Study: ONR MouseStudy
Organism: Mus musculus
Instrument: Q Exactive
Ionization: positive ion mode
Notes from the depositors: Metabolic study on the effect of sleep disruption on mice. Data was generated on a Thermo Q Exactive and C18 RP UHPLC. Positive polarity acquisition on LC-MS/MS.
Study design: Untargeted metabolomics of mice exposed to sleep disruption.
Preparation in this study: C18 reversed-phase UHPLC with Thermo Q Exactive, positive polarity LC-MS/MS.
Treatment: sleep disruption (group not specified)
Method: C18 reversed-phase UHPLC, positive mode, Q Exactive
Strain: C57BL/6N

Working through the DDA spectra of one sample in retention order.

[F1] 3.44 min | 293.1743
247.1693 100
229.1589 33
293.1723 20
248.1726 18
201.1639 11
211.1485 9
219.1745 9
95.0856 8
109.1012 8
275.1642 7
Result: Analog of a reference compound (CC(C(=O)O)=C1CCC2(C)CCC(O)C(C)C2C1=O); mass difference +26.0157, +C2H2. Formula C17H24O4, [M+H]+. Reads as C2H2 more (two carbons and a double bond). The scaffold is a hypothesis.
Annotated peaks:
  293.1723 precursor
  275.1642 C17H23O3+ loss of H2O
  247.1693 C16H23O2+ loss of CH2O2
  229.1589 C16H21O+ loss of CH2O2 + H2O
  219.1745 C15H23O+ loss of C2H2O3
  211.1485 C16H19+ loss of CH6O4
  201.1639 C15H21+ loss of C2H4O4
  109.1012 C8H13+
  95.0856 C7H11+

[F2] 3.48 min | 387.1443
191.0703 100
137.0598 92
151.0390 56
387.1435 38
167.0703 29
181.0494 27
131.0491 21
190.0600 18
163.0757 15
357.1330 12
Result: Ion formula C21H23O7+; adduct and structure open. (p = 1.00).
Annotated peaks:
  387.1435 precursor
  357.1330 C20H21O6+ loss of CH2O
  191.0703 C11H11O3+
  181.0494 C9H9O4+
  167.0703 C9H11O3+
  163.0757 C10H11O2+
  151.0390 C8H7O3+
  137.0598 C8H9O2+
  131.0491 C9H7O+

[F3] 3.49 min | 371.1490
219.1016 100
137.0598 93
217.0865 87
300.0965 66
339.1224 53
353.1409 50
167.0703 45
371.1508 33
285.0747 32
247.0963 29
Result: Ion formula C21H23O6+; adduct and structure open. (p = 0.99).
Annotated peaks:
  371.1508 precursor
  339.1224 C20H19O5+ loss of CH4O
  285.0747 C16H13O5+ loss of C5H10O
  247.0963 C14H15O4+
  219.1016 C13H15O3+
  217.0865 C13H13O3+
  167.0703 C9H11O3+
  137.0598 C8H9O2+

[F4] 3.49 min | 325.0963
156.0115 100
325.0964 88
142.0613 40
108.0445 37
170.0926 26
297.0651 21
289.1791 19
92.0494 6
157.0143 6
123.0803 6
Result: Ion C13H17N4O4S+, likely [M+H]+ of C13H16N4O4S; structure open. Class: Benzene and substituted derivatives. (p = 0.96).
Structure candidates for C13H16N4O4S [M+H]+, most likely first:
  0.09 CCOc1nc(NS(=O)(=O)c2ccc(N)cc2)cc(OC)n1 (in silico)
  0.05 CCOc1cc(NS(=O)(=O)c2ccc(N)cc2)nc(OC)n1 (in silico)
  0.03 CCOc1cc(OC)nc(NS(=O)(=O)c2ccc(N)cc2)n1 (in silico)
  0.83 something else
Annotated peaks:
  325.0964 precursor
  297.0651 C11H13N4O4S+ loss of C2H4
  170.0926 C7H12N3O2+
  156.0115 C6H6NO2S+
  142.0613 C5H8N3O2+
  123.0803 C8H11O+
  108.0445 C6H6NO+
  92.0494 C6H6N+

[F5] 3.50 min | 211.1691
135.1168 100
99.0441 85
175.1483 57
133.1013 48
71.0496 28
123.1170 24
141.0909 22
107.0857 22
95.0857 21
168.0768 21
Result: Ion formula C13H23O2+; adduct and structure open. (p = 1.00).
Annotated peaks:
  175.1483 C13H19+ loss of 2 H2O
  141.0909 C8H13O2+ loss of C5H10
  135.1168 C10H15+ loss of C3H8O2
  133.1013 C10H13+ loss of C3H10O2
  123.1170 C9H15+ loss of C4H8O2
  107.0857 C8H11+
  99.0441 C5H7O2+
  95.0857 C7H11+
  71.0496 C4H7O+

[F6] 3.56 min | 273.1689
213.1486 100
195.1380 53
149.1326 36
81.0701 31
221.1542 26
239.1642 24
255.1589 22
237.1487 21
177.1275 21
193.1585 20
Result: Ion C14H25O5+, likely [M+H]+ of C14H24O5; structure open. (p = 0.82).
Structure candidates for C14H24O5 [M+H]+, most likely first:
  0.34 8-[5-(carboxymethyl)oxolan-2-yl]octanoic acid, O=C(O)CCCCCCCC1CCC(CC(=O)O)O1
  0.66 something else
Annotated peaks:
  255.1589 C14H23O4+ loss of H2O
  237.1487 C14H21O3+ loss of 2 H2O
  213.1486 C12H21O3+ loss of C2H4O2
  195.1380 C12H19O2+ loss of C2H6O3
  193.1585 C13H21O+ loss of CH4O4
  177.1275 C12H17O+ loss of C2H8O4
  149.1326 C11H17+
  81.0701 C6H9+

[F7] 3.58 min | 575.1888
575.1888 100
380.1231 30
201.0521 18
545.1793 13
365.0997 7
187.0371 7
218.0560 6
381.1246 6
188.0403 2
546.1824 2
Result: Ion C30H32NaO10+, likely [M+Na]+ of C30H32O10; structure open. Another ion of the same compound would help confirm this. (p = 0.90).
Annotated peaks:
  575.1888 precursor
  545.1793 C29H30NaO9+ loss of CH2O
  201.0521 C10H10NaO3+
  187.0371 C9H8NaO3+

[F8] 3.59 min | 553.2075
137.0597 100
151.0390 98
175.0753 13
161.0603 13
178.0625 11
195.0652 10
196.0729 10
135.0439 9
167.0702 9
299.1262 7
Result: Ion C30H33O10+, likely [M+H]+ of C30H32O10; structure open. (p = 0.96).
Annotated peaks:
  299.1262 C18H19O4+
  195.0652 C10H11O4+
  178.0625 C10H10O3+•
  175.0753 C11H11O2+
  167.0702 C9H11O3+
  161.0603 C10H9O2+
  151.0390 C8H7O3+
  137.0597 C8H9O2+
  135.0439 C8H7O2+

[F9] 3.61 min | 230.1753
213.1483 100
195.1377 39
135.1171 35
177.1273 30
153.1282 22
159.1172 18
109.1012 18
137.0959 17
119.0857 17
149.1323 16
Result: Ion formula C12H24NO3+; adduct and structure open. (p = 1.00).
Annotated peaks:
  213.1483 C12H21O3+ loss of NH3
  195.1377 C12H19O2+ loss of H2O + NH3
  177.1273 C12H17O+ loss of 2 H2O + NH3
  159.1172 C12H15+ loss of H9NO3
  153.1282 C10H17O+ loss of C2H7NO2
  149.1323 C11H17+ loss of CH7NO3
  137.0959 C9H13O+ loss of C3H11NO2
  135.1171 C10H15+ loss of C2H9NO3
  119.0857 C9H11+
  109.1012 C8H13+

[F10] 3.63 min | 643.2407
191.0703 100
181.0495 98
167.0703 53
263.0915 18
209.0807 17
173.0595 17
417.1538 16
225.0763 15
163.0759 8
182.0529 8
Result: Formula C33H38O13, ion [M+H]+. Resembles HDPP-syringaresinol (COc1cc(C(=O)C(CO)Oc2c(OC)cc(C3OCC4C(c5cc(OC)c(O)c(OC)c5)OCC34)cc2OC)cc(OC)c1O) but not peak for peak; possibly an isomer.
Annotated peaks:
  417.1538 C22H25O8+
  263.0915 C14H15O5+
  225.0763 C11H13O5+
  209.0807 C11H13O4+
  191.0703 C11H11O3+
  181.0495 C9H9O4+
  173.0595 C11H9O2+
  167.0703 C9H11O3+
  163.0759 C10H11O2+

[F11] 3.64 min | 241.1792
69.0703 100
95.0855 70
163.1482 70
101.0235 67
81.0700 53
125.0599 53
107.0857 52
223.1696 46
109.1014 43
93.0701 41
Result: Ion formula C14H25O3+; adduct and structure open. (p = 0.99).
Annotated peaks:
  223.1696 C14H23O2+ loss of H2O
  163.1482 C12H19+ loss of C2H6O3
  125.0599 C7H9O2+
  109.1014 C8H13+
  107.0857 C8H11+
  101.0235 C4H5O3+
  95.0855 C7H11+
  93.0701 C7H9+
  81.0700 C6H9+
  69.0703 C5H9+

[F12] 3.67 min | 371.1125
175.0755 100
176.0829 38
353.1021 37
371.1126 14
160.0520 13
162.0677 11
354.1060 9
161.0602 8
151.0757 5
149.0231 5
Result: Level 3: related to the [M+H]+ ion of Moluccanin, COc1cc(C2Oc3cc4oc(=O)ccc4cc3OC2CO)cc(OC)c1O, with -O (-15.9949 Da). So [M+H]+ of C20H18O7. Treat the relationship as a lead only.
Annotated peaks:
  371.1126 precursor
  353.1021 C20H17O6+ loss of H2O
  176.0829 C11H12O2+•
  175.0755 C11H11O2+
  162.0677 C10H10O2+•
  161.0602 C10H9O2+
  160.0520 C10H8O2+•
  151.0757 C9H11O2+
  149.0231 C8H5O3+

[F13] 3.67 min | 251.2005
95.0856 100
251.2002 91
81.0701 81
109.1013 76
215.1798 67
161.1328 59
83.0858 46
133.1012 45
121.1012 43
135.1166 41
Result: Ion formula C16H27O2+; adduct and structure open. (p = 1.00).
Annotated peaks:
  251.2002 precursor
  215.1798 C16H23+ loss of 2 H2O
  161.1328 C12H17+ loss of C4H10O2
  135.1166 C10H15+
  133.1012 C10H13+
  121.1012 C9H13+
  109.1013 C8H13+
  95.0856 C7H11+
  83.0858 C6H11+
  81.0701 C6H9+

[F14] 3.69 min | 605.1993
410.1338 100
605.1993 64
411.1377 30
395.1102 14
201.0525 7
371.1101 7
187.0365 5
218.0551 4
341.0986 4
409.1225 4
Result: Ion C31H34NaO11+, likely [M+Na]+ of C31H34O11; structure open. (p = 0.96).
Annotated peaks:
  605.1993 precursor
  371.1101 C18H20NaO7+
  341.0986 C17H18NaO6+
  201.0525 C10H10NaO3+
  187.0365 C9H8NaO3+

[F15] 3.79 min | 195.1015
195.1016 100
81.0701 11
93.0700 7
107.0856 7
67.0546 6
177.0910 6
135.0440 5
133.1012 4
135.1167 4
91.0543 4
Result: Ion formula C11H15O3+; adduct and structure open. (p = 1.00).
Annotated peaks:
  195.1016 precursor
  177.0910 C11H13O2+ loss of H2O
  135.0440 C8H7O2+ loss of C3H8O
  133.1012 C10H13+ loss of CH2O3
  107.0856 C8H11+ loss of C3H4O3
  93.0700 C7H9+
  91.0543 C7H7+
  81.0701 C6H9+
  67.0546 C5H7+

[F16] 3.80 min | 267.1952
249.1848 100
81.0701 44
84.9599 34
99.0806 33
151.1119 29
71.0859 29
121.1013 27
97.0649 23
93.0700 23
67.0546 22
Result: Ion formula C16H27O3+; adduct and structure open. (p = 1.00).
Annotated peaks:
  249.1848 C16H25O2+ loss of H2O
  151.1119 C10H15O+
  121.1013 C9H13+
  99.0806 C6H11O+
  97.0649 C6H9O+
  93.0700 C7H9+
  81.0701 C6H9+
  71.0859 C5H11+
  67.0546 C5H7+

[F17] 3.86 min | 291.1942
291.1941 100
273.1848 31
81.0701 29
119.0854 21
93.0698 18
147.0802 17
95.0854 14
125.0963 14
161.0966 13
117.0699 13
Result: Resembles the [M+H-H2O]+ spectrum of FA 18:3;O2 (m/z 293.2111); the precursor differs by -H2. Ion formula C18H27O3+. Treat the relationship as a lead only.
Annotated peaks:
  291.1941 precursor
  273.1848 C18H25O2+ loss of H2O
  161.0966 C11H13O+
  147.0802 C10H11O+
  125.0963 C8H13O+
  119.0854 C9H11+
  117.0699 C9H9+
  95.0854 C7H11+
  93.0698 C7H9+
  81.0701 C6H9+

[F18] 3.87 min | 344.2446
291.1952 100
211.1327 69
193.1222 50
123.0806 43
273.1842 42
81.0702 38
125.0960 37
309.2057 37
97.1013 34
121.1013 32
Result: Ion C18H34NO5+, likely [M+NH4]+ of C18H30O5; structure open. (p = 0.95).
Annotated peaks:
  309.2057 C18H29O4+ loss of H2O + NH3
  291.1952 C18H27O3+ loss of 2 H2O + NH3
  273.1842 C18H25O2+ loss of H9NO3
  211.1327 C12H19O3+
  125.0960 C8H13O+
  123.0806 C8H11O+
  121.1013 C9H13+
  97.1013 C7H13+
  81.0702 C6H9+

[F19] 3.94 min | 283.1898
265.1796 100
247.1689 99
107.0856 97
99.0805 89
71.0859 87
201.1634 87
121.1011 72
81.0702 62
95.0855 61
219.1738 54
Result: Ion formula C16H27O4+; adduct and structure open. (p = 1.00).
Annotated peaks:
  265.1796 C16H25O3+ loss of H2O
  247.1689 C16H23O2+ loss of 2 H2O
  219.1738 C15H23O+ loss of CH2O2 + H2O
  201.1634 C15H21+ loss of CH6O4
  121.1011 C9H13+
  107.0856 C8H11+
  99.0805 C6H11O+
  95.0855 C7H11+
  81.0702 C6H9+
  71.0859 C5H11+

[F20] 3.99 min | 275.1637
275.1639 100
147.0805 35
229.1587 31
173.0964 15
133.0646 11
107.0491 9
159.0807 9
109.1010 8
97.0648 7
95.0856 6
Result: Ion formula C17H23O3+; adduct and structure open. Class: Prenol lipids. (p = 1.00).
Annotated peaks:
  275.1639 precursor
  229.1587 C16H21O+ loss of CH2O2
  173.0964 C12H13O+
  159.0807 C11H11O+
  147.0805 C10H11O+
  133.0646 C9H9O+
  109.1010 C8H13+
  107.0491 C7H7O+
  97.0648 C6H9O+
  95.0856 C7H11+

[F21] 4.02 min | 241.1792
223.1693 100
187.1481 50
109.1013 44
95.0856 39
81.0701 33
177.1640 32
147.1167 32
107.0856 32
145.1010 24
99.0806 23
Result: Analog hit: FA 18:2;O | [M+H]+ | delta -56.0626 | -C4H8. Formula C14H24O3, [M+H]+. Likely change: C4H8 fewer (shorter chain). Treat the relationship as a lead only.
Annotated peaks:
  223.1693 C14H23O2+ loss of H2O
  187.1481 C14H19+ loss of 3 H2O
  177.1640 C13H21+ loss of CH2O2 + H2O
  147.1167 C11H15+ loss of C3H10O3
  145.1010 C11H13+ loss of C3H12O3
  109.1013 C8H13+
  107.0856 C8H11+
  99.0806 C6H11O+
  95.0856 C7H11+
  81.0701 C6H9+

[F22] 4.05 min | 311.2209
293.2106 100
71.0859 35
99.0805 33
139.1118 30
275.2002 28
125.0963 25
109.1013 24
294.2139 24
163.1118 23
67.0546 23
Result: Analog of FA 18:2;O; mass difference +13.9793, +O -H2. So [M+H]+ of C18H30O4. The formula is firmer than the structure.
Annotated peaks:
  293.2106 C18H29O3+ loss of H2O
  275.2002 C18H27O2+ loss of 2 H2O
  163.1118 C11H15O+
  125.0963 C8H13O+
  109.1013 C8H13+
  99.0805 C6H11O+
  71.0859 C5H11+
  67.0546 C5H7+

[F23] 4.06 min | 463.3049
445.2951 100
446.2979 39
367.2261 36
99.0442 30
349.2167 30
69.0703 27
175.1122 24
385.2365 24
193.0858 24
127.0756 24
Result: Ion formula C27H43O6+; adduct and structure open. (p = 0.95).
Annotated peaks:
  445.2951 C27H41O5+ loss of H2O
  385.2365 C24H33O4+ loss of C3H10O2
  367.2261 C24H31O3+ loss of C3H12O3
  349.2167 C24H29O2+
  193.0858 C11H13O3+
  175.1122 C12H15O+
  127.0756 C7H11O2+
  99.0442 C5H7O2+
  69.0703 C5H9+

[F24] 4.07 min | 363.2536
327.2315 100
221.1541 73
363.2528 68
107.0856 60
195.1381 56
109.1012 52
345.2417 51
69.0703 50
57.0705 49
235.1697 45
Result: Ion formula C22H35O4+; adduct and structure open. (p = 0.97).
Annotated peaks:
  363.2528 precursor
  345.2417 C22H33O3+ loss of H2O
  327.2315 C22H31O2+ loss of 2 H2O
  235.1697 C15H23O2+
  221.1541 C14H21O2+
  195.1381 C12H19O2+
  109.1012 C8H13+
  107.0856 C8H11+
  69.0703 C5H9+
  57.0705 C4H9+

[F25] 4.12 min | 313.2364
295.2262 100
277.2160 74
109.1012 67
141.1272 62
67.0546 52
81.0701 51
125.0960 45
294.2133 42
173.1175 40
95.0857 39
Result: Ion formula C18H33O4+; adduct and structure open. (p = 1.00).
Structure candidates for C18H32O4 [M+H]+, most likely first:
  0.08 CCCCCC(=O)CCCC(=O)CCCCCCCC(=O)O (in silico)
  0.92 something else
Annotated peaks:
  295.2262 C18H31O3+ loss of H2O
  277.2160 C18H29O2+ loss of 2 H2O
  173.1175 C9H17O3+
  141.1272 C9H17O+
  125.0960 C8H13O+
  109.1012 C8H13+
  95.0857 C7H11+
  81.0701 C6H9+
  67.0546 C5H7+

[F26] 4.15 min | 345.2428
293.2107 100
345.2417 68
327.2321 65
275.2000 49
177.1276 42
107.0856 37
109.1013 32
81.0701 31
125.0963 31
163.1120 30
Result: Ion formula C22H33O3+; adduct and structure open. (p = 0.96).
Annotated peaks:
  345.2417 precursor
  327.2321 C22H31O2+ loss of H2O
  293.2107 C18H29O3+ loss of C4H4
  275.2000 C18H27O2+ loss of C4H6O
  177.1276 C12H17O+
  163.1120 C11H15O+
  125.0963 C8H13O+
  109.1013 C8H13+
  107.0856 C8H11+
  81.0701 C6H9+

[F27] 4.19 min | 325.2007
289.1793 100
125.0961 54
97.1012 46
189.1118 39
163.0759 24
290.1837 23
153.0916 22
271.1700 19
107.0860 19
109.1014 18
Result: Ion formula C18H29O5+; adduct and structure open. (p = 1.00).
Annotated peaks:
  289.1793 C18H25O3+ loss of 2 H2O
  271.1700 C18H23O2+ loss of 3 H2O
  189.1118 C9H17O4+
  163.0759 C10H11O2+
  153.0916 C9H13O2+
  125.0961 C8H13O+
  109.1014 C8H13+
  107.0860 C8H11+
  97.1012 C7H13+

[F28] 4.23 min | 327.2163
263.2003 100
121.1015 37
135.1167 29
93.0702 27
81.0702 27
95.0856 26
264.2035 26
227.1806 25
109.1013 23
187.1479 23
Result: Ion C18H31O5+, likely [M+H]+ of C18H30O5; structure open. (p = 0.77).
Annotated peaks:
  263.2003 C17H27O2+ loss of CH2O2 + H2O
  227.1806 C17H23+
  135.1167 C10H15+
  121.1015 C9H13+
  109.1013 C8H13+
  95.0856 C7H11+
  93.0702 C7H9+
  81.0702 C6H9+

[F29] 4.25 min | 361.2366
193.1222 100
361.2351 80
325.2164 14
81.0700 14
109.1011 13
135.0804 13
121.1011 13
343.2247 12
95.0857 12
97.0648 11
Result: Ion formula C22H33O4+; adduct and structure open. (p = 0.93).
Annotated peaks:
  361.2351 precursor
  343.2247 C22H31O3+ loss of H2O
  325.2164 C22H29O2+ loss of 2 H2O
  193.1222 C12H17O2+
  135.0804 C9H11O+
  121.1011 C9H13+
  109.1011 C8H13+
  97.0648 C6H9O+
  95.0857 C7H11+
  81.0700 C6H9+

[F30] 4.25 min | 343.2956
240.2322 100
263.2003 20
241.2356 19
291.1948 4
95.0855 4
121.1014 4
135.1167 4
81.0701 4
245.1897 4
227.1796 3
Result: Level 3: C19H39N2O3 | [M]+ | Lauramidopropyl betaine or isomer | CCCCCCCCCCCC(=O)NCCC[N+](C)(C)CC(=O)O Chain, branch and double-bond positions are not determined. Compound class: Carboxylic acids and derivatives.
Annotated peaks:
  240.2322 C15H30NO+
  95.0855 C7H11+

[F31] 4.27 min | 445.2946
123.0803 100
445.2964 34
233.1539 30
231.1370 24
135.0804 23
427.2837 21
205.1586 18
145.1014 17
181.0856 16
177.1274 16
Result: Ion formula C27H41O5+; adduct and structure open. (p = 0.94).
Annotated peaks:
  445.2964 precursor
  427.2837 C27H39O4+ loss of H2O
  233.1539 C15H21O2+
  231.1370 C15H19O2+
  205.1586 C14H21O+
  181.0856 C10H13O3+
  177.1274 C12H17O+
  145.1014 C11H13+
  135.0804 C9H11O+
  123.0803 C8H11O+

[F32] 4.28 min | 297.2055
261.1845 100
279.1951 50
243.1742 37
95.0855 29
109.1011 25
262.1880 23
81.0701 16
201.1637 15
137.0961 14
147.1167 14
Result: Ion formula C17H29O4+; adduct and structure open. (p = 0.99).
Annotated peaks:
  279.1951 C17H27O3+ loss of H2O
  261.1845 C17H25O2+ loss of 2 H2O
  243.1742 C17H23O+ loss of 3 H2O
  201.1637 C15H21+ loss of C2H8O4
  147.1167 C11H15+
  137.0961 C9H13O+
  109.1011 C8H13+
  95.0855 C7H11+
  81.0701 C6H9+

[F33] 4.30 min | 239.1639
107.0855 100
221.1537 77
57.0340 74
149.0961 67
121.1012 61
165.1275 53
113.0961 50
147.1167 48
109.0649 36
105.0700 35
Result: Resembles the [M+H-2H2O]+ spectrum of FA 18:2;O3 (m/z 293.2111); the precursor differs by -C4H6. That gives C14H23O3+. The scaffold is a hypothesis.
Annotated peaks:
  221.1537 C14H21O2+ loss of H2O
  149.0961 C10H13O+ loss of C4H10O2
  147.1167 C11H15+ loss of C3H8O3
  121.1012 C9H13+
  109.0649 C7H9O+
  107.0855 C8H11+
  105.0700 C8H9+

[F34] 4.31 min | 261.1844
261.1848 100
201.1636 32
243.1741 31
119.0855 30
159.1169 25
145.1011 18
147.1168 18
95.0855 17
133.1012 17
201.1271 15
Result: Ion formula C17H25O2+; adduct and structure open. (p = 0.99) Possibly an in-source product of F32.
Annotated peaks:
  261.1848 precursor
  243.1741 C17H23O+ loss of H2O
  201.1636 C15H21+ loss of C2H4O2
  201.1271 C14H17O+ loss of C3H8O
  159.1169 C12H15+
  147.1168 C11H15+
  145.1011 C11H13+
  133.1012 C10H13+
  119.0855 C9H11+
  95.0855 C7H11+

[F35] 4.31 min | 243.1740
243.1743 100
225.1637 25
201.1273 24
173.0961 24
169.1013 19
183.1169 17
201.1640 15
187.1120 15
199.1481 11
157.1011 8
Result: Ion formula C17H23O+; adduct and structure open. (p = 0.99) Co-elutes with F32, which gives this ion as a fragment: possibly formed in the source.
Annotated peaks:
  243.1743 precursor
  225.1637 C17H21+ loss of H2O
  201.1640 C15H21+ loss of C2H2O
  201.1273 C14H17O+ loss of C3H6
  199.1481 C15H19+ loss of C2H4O
  187.1120 C13H15O+ loss of C4H8
  183.1169 C14H15+ loss of C3H8O
  173.0961 C12H13O+ loss of C5H10
  169.1013 C13H13+ loss of C4H10O
  157.1011 C12H13+ loss of C5H10O

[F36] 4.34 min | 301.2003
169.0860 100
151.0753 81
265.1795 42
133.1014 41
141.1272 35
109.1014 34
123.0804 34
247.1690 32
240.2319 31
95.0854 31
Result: Ion formula C16H29O5+; adduct and structure open. (p = 0.98).
Annotated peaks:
  265.1795 C16H25O3+ loss of 2 H2O
  247.1690 C16H23O2+ loss of 3 H2O
  169.0860 C9H13O3+
  151.0753 C9H11O2+
  141.1272 C9H17O+
  133.1014 C10H13+
  123.0804 C8H11O+
  109.1014 C8H13+
  95.0854 C7H11+

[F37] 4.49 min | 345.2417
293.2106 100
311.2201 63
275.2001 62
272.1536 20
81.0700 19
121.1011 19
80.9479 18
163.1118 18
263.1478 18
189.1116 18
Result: Ion formula C22H33O3+; adduct and structure open. (p = 1.00).
Structure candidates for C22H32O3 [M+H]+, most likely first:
  0.14 Metenolone acetate, CC(=O)OC1CCC2C3CCC4CC(=O)C=C(C)C4(C)C3CCC12C
  0.86 something else
Annotated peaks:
  293.2106 C18H29O3+ loss of C4H4
  275.2001 C18H27O2+ loss of C4H6O
  163.1118 C11H15O+
  121.1011 C9H13+
  81.0700 C6H9+

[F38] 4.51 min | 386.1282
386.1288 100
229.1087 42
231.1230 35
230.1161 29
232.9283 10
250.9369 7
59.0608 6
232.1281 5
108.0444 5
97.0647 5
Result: Ion C18H20N5O3S+, likely [M+H]+ of C18H19N5O3S; structure open. Class: Benzene and substituted derivatives. (p = 0.96).
Structure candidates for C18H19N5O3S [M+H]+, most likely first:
  0.11 Nc1ccc(S(=O)(=O)Nc2nc3ccccc3nc2N2CCOCC2)cc1
  0.89 something else
Annotated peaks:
  386.1288 precursor
  231.1230 C12H15N4O+
  229.1087 C12H13N4O+
  108.0444 C6H6NO+
  97.0647 C6H9O+
  59.0608 C2H7N2+
